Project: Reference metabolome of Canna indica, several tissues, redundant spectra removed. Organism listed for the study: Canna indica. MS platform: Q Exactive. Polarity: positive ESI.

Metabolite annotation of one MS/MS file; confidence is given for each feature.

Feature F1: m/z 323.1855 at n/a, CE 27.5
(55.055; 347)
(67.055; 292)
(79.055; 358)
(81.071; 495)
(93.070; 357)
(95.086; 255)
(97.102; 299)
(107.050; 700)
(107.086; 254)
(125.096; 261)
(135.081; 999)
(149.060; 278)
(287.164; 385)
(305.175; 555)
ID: Ion formula C18H27O5+; adduct and structure open.
Peak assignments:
305.175 C18H25O4+ (H2O lost)
287.164 C18H23O3+ (2 H2O lost)
149.060 C9H9O2+
135.081 C9H11O+
125.096 C8H13O+
107.086 C8H11+
107.050 C7H7O+
97.102 C7H13+
95.086 C7H11+
93.070 C7H9+
81.071 C6H9+
79.055 C6H7+
67.055 C5H7+
55.055 C4H7+

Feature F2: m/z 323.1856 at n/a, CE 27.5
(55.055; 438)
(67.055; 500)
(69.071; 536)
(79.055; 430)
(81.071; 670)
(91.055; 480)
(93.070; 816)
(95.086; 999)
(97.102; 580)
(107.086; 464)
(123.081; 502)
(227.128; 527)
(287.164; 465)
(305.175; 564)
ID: Ion formula C18H27O5+; adduct and structure open.
Peak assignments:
305.175 C18H25O4+ (H2O lost)
287.164 C18H23O3+ (2 H2O lost)
123.081 C8H11O+
107.086 C8H11+
97.102 C7H13+
95.086 C7H11+
93.070 C7H9+
91.055 C7H7+
81.071 C6H9+
79.055 C6H7+
69.071 C5H9+
67.055 C5H7+
55.055 C4H7+

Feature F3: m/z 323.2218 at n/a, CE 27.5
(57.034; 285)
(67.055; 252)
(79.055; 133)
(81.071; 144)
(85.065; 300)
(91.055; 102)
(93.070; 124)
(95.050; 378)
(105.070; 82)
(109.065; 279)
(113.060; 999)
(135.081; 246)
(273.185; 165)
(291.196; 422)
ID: Ion formula C19H31O4+; adduct and structure open.
Peak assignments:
291.196 C18H27O3+ (CH4O lost)
273.185 C18H25O2+ (CH6O2 lost)
135.081 C9H11O+
113.060 C6H9O2+
109.065 C7H9O+
105.070 C8H9+
95.050 C6H7O+
93.070 C7H9+
91.055 C7H7+
85.065 C5H9O+
81.071 C6H9+
79.055 C6H7+
67.055 C5H7+
57.034 C3H5O+

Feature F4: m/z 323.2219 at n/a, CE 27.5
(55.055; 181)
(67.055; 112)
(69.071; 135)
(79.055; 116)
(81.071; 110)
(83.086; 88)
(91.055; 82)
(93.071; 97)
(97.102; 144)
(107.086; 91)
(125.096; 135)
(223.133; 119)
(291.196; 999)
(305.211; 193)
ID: Ion formula C19H31O4+; adduct and structure open.
Peak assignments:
305.211 C19H29O3+ (H2O lost)
291.196 C18H27O3+ (CH4O lost)
223.133 C13H19O3+
125.096 C8H13O+
107.086 C8H11+
97.102 C7H13+
93.071 C7H9+
91.055 C7H7+
83.086 C6H11+
81.071 C6H9+
79.055 C6H7+
69.071 C5H9+
67.055 C5H7+
55.055 C4H7+

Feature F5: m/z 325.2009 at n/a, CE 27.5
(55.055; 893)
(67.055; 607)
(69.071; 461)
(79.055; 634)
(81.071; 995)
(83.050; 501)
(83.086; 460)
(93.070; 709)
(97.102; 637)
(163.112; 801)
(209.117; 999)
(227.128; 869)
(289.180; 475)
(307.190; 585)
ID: Ion formula C18H29O5+; adduct and structure open.
Peak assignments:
289.180 C18H25O3+ (2 H2O lost)
227.128 C12H19O4+ (C6H10O lost)
209.117 C12H17O3+
163.112 C11H15O+
97.102 C7H13+
93.070 C7H9+
83.086 C6H11+
83.050 C5H7O+
81.071 C6H9+
79.055 C6H7+
69.071 C5H9+
67.055 C5H7+
55.055 C4H7+

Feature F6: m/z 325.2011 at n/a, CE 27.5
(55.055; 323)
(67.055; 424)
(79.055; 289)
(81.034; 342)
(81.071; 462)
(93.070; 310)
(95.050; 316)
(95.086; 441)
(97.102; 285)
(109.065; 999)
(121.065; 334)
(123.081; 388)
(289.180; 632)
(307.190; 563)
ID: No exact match. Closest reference: FA 18:3;O2 ([M+H-H2O]+ 293.2111), shifted by +31.9898 (+O2). 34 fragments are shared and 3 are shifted. That gives C18H29O5+. Probably two more oxygens; the site is not known. Treat the relationship as a lead only.
Peak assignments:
307.190 C18H27O4+ (H2O lost)
123.081 C8H11O+
121.065 C8H9O+
109.065 C7H9O+
97.102 C7H13+
95.086 C7H11+
95.050 C6H7O+
93.070 C7H9+
81.071 C6H9+
81.034 C5H5O+
79.055 C6H7+
67.055 C5H7+
55.055 C4H7+

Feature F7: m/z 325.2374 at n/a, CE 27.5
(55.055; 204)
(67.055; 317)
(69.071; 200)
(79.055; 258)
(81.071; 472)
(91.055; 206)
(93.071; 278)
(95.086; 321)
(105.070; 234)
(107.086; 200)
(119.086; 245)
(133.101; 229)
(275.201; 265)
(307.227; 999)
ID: Ion formula C19H33O4+; adduct and structure open.
Peak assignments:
307.227 C19H31O3+ (H2O lost)
133.101 C10H13+
119.086 C9H11+
107.086 C8H11+
105.070 C8H9+
95.086 C7H11+
93.071 C7H9+
91.055 C7H7+
81.071 C6H9+
79.055 C6H7+
69.071 C5H9+
67.055 C5H7+
55.055 C4H7+

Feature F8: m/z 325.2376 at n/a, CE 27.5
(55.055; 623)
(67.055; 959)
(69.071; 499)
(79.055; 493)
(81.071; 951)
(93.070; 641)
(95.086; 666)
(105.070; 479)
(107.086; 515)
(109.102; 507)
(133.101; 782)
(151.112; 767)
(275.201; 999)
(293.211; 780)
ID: Ion formula C19H33O4+; adduct and structure open.
Peak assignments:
275.201 C18H27O2+ (CH6O2 lost)
151.112 C10H15O+
133.101 C10H13+
109.102 C8H13+
107.086 C8H11+
105.070 C8H9+
95.086 C7H11+
93.070 C7H9+
81.071 C6H9+
79.055 C6H7+
69.071 C5H9+
67.055 C5H7+
55.055 C4H7+

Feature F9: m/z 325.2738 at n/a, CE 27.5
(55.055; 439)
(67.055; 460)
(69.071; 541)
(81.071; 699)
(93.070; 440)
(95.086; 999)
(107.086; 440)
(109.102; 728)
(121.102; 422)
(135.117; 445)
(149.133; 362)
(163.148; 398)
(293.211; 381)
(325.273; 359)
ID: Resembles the [M+H]+ spectrum of FA 18:2;O (m/z 297.2424); the precursor differs by +C2H4. (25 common, 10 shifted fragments) Formula C20H36O3, [M+H]+. Suggests C2H4 more (chain two carbons longer, or two methyls). The formula is firmer than the structure.
Peak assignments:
325.273 C20H37O3+ precursor
163.148 C12H19+
149.133 C11H17+
135.117 C10H15+
121.102 C9H13+
109.102 C8H13+
107.086 C8H11+
95.086 C7H11+
93.070 C7H9+
81.071 C6H9+
69.071 C5H9+
67.055 C5H7+
55.055 C4H7+

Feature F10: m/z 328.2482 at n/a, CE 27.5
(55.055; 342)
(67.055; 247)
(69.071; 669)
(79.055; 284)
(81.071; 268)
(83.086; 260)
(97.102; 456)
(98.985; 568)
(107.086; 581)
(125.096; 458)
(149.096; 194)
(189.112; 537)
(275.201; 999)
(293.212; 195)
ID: Likely formula C18H30O4 ([M+NH4]+, ion C18H34NO4+).
Peak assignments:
293.212 C18H29O3+ (H2O + NH3 lost)
275.201 C18H27O2+ (2 H2O + NH3 lost)
189.112 C9H17O4+
149.096 C10H13O+
125.096 C8H13O+
107.086 C8H11+
97.102 C7H13+
83.086 C6H11+
81.071 C6H9+
79.055 C6H7+
69.071 C5H9+
67.055 C5H7+
55.055 C4H7+

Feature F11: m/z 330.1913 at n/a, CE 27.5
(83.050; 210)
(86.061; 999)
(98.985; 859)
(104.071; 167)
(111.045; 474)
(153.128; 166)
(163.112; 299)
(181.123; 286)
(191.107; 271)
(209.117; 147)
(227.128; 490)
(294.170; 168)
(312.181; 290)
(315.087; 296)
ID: Likely formula C16H27NO6 ([M+H]+, ion C16H28NO6+).
Peak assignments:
312.181 C16H26NO5+ (H2O lost)
227.128 C12H19O4+
209.117 C12H17O3+
181.123 C11H17O2+
163.112 C11H15O+
153.128 C10H17O+
111.045 C6H7O2+
104.071 C4H10NO2+
86.061 C4H8NO+
83.050 C5H7O+

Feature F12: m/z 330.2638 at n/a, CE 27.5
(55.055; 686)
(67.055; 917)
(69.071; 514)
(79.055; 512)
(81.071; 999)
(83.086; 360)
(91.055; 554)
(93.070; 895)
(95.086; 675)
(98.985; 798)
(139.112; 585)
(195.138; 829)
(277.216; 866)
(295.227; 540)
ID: Likely formula C18H32O4 ([M+NH4]+, ion C18H36NO4+).
Peak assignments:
139.112 C9H15O+
95.086 C7H11+
93.070 C7H9+
91.055 C7H7+
83.086 C6H11+
81.071 C6H9+
79.055 C6H7+
69.071 C5H9+
67.055 C5H7+
55.055 C4H7+

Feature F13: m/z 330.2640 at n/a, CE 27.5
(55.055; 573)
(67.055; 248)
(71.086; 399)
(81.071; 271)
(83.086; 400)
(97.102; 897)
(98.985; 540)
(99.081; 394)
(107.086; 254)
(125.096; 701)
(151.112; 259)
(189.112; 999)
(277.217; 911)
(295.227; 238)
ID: Likely formula C18H32O4 ([M+NH4]+, ion C18H36NO4+). Class: Fatty Acyls.
Peak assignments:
295.227 C18H31O3+ (H2O + NH3 lost)
277.217 C18H29O2+ (2 H2O + NH3 lost)
189.112 C9H17O4+
151.112 C10H15O+
125.096 C8H13O+
107.086 C8H11+
99.081 C6H11O+
97.102 C7H13+
83.086 C6H11+
81.071 C6H9+
71.086 C5H11+
67.055 C5H7+
55.055 C4H7+

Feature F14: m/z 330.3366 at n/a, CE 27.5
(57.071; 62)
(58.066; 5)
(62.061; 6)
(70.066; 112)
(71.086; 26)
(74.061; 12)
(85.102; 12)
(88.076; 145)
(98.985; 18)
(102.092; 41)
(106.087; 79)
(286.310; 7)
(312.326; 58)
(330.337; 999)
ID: Ion formula C20H44NO2+; adduct and structure open.
Peak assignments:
330.337 C20H44NO2+ precursor
312.326 C20H42NO+ (H2O lost)
85.102 C6H13+
71.086 C5H11+
57.071 C4H9+

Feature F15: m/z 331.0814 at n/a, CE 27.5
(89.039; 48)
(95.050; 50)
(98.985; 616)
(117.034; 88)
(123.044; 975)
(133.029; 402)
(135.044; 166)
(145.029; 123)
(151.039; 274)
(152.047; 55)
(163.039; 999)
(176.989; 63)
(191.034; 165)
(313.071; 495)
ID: Ion formula C17H15O7+; adduct and structure open.
Peak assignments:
313.071 C17H13O6+ (H2O lost)
191.034 C10H7O4+
163.039 C9H7O3+
151.039 C8H7O3+
145.029 C9H5O2+
135.044 C8H7O2+
133.029 C8H5O2+
123.044 C7H7O2+
117.034 C8H5O+
95.050 C6H7O+
89.039 C7H5+

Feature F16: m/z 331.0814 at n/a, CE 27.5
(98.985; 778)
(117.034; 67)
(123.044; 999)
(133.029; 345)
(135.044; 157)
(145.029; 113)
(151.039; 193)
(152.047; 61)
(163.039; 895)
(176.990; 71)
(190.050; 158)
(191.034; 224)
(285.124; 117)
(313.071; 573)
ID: Ion formula C17H15O7+; adduct and structure open.
Peak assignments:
313.071 C17H13O6+ (H2O lost)
191.034 C10H7O4+
163.039 C9H7O3+
151.039 C8H7O3+
145.029 C9H5O2+
135.044 C8H7O2+
133.029 C8H5O2+
123.044 C7H7O2+
117.034 C8H5O+

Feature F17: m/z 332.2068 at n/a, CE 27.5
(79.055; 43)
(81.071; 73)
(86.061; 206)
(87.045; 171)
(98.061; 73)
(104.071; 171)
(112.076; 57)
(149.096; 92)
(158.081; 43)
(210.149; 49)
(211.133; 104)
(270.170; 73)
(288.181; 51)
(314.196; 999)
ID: Likely formula C16H29NO6 ([M+H]+, ion C16H30NO6+).
Peak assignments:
314.196 C16H28NO5+ (H2O lost)
288.181 C14H26NO5+ (C2H4O lost)
211.133 C12H19O3+
210.149 C12H20NO2+
158.081 C7H12NO3+
149.096 C10H13O+
112.076 C6H10NO+
104.071 C4H10NO2+
98.061 C5H8NO+
87.045 C4H7O2+
86.061 C4H8NO+
81.071 C6H9+
79.055 C6H7+

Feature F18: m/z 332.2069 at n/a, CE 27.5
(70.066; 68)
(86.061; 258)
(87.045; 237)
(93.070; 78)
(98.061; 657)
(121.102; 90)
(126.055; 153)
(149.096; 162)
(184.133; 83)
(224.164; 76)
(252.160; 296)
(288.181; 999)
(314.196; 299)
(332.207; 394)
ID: Likely formula C16H29NO6 ([M+H]+, ion C16H30NO6+).
Peak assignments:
332.207 C16H30NO6+ precursor
314.196 C16H28NO5+ (H2O lost)
288.181 C14H26NO5+ (C2H4O lost)
252.160 C14H22NO3+ (C2H8O3 lost)
224.164 C13H22NO2+
184.133 C10H18NO2+
149.096 C10H13O+
126.055 C6H8NO2+
121.102 C9H13+
98.061 C5H8NO+
93.070 C7H9+
87.045 C4H7O2+
86.061 C4H8NO+
70.066 C4H8N+

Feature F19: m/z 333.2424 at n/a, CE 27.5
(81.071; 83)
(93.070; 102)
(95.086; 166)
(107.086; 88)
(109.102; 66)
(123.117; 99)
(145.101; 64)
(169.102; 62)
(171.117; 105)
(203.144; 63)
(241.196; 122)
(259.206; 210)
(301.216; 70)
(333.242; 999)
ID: Ion formula C21H33O3+; adduct and structure open.
Peak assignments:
333.242 C21H33O3+ precursor
259.206 C18H27O+ (C3H6O2 lost)
241.196 C18H25+ (C3H8O3 lost)
203.144 C14H19O+
171.117 C13H15+
169.102 C13H13+
145.101 C11H13+
123.117 C9H15+
109.102 C8H13+
107.086 C8H11+
95.086 C7H11+
93.070 C7H9+
81.071 C6H9+

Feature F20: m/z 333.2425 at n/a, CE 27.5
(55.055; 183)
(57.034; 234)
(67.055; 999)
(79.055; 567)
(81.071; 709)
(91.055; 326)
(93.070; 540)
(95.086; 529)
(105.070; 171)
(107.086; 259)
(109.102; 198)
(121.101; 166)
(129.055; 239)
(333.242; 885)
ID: Ion formula C21H33O3+; adduct and structure open.
Peak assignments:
333.242 C21H33O3+ precursor
129.055 C6H9O3+
121.101 C9H13+
109.102 C8H13+
107.086 C8H11+
105.070 C8H9+
95.086 C7H11+
93.070 C7H9+
91.055 C7H7+
81.071 C6H9+
79.055 C6H7+
67.055 C5H7+
57.034 C3H5O+
55.055 C4H7+
